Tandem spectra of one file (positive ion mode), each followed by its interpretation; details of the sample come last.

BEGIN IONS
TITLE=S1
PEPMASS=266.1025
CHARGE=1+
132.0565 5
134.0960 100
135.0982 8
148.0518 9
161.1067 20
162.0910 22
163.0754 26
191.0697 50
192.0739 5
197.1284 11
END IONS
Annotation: Ion C13H16NO5+, likely [M+H]+ of C13H15NO5; structure open. Observed at 199 s.
Possible structures for C13H15NO5 [M+H]+ (probability): COc1ccc(C=CC(=O)NCC(=O)O)cc1OC (in silico) 0.15; not listed 0.85
Annotated peaks: m/z 191.0697 C11H11O3+ (loss of C2H5NO2); m/z 163.0754 C10H11O2+; m/z 162.0910 C10H12NO+; m/z 134.0960 C9H12N+

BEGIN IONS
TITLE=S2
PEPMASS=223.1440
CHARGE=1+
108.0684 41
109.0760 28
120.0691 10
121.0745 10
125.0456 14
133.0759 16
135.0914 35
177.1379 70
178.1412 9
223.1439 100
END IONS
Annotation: Composition C12H19N2O2+; not identified further. Likely class: Carboxylic acids and derivatives. Observed at 177 s.
Annotated peaks: m/z 223.1439 C12H19N2O2+ (precursor); m/z 177.1379 C11H17N2+ (loss of CH2O2); m/z 135.0914 C8H11N2+ (loss of C4H8O2); m/z 133.0759 C8H9N2+ (loss of C4H10O2); m/z 109.0760 C6H9N2+; m/z 108.0684 C6H8N2+•

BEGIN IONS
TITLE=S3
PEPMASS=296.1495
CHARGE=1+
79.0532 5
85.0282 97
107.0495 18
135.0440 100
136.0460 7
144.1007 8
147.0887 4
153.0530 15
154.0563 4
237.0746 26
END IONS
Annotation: Composition C15H22NO5+; not identified further. Observed at 190 s.
Annotated peaks: m/z 237.0746 C12H13O5+ (loss of C3H9N); m/z 144.1007 C7H14NO2+; m/z 135.0440 C8H7O2+; m/z 107.0495 C7H7O+; m/z 85.0282 C4H5O2+; m/z 79.0532 C6H7+

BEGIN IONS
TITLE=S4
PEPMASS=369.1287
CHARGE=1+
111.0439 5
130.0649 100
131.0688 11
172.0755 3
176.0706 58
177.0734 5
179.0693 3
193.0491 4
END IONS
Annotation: Ion C16H21N2O8+, likely [M+NH4]+ of C16H17NO8; structure open. Observed at 174 s.
Possible structures for C16H17NO8 [M+NH4]+ (probability): O=C(O)Cc1cn(C2OC(C(=O)O)C(O)C(O)C2O)c2ccccc12 (in silico) 0.13; Indolylacetylglucuronide, O=C(Cc1c[nH]c2ccccc12)OC1OC(C(=O)O)C(O)C(O)C1O 0.05; not listed 0.82
Annotated peaks: m/z 176.0706 C10H10NO2+; m/z 130.0649 C9H8N+; m/z 111.0439 C6H7O2+

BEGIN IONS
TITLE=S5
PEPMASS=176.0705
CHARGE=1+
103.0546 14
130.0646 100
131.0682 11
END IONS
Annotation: Ion C10H10NO2+, likely [M+H]+ of C10H9NO2; structure open. Likely class: Indoles and derivatives. Observed at 174 s.
Possible structures for C10H9NO2 [M+H]+ (probability): Indole-3-acetic acid, O=C(O)Cc1c[nH]c2ccccc12 0.38; not listed 0.62
Annotated peaks: m/z 130.0646 C9H8N+ (loss of CH2O2); m/z 103.0546 C8H7+ (loss of C2H3NO2)

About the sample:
Organism: Homo sapiens
MS platform: maXis
Study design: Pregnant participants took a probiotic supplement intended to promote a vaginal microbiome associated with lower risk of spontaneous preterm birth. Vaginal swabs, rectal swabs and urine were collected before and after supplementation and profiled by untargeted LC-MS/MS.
Material: urine
Treatment: before probiotic supplement
Method: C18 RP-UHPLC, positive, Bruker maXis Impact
Clinical group: pregnant
Dataset: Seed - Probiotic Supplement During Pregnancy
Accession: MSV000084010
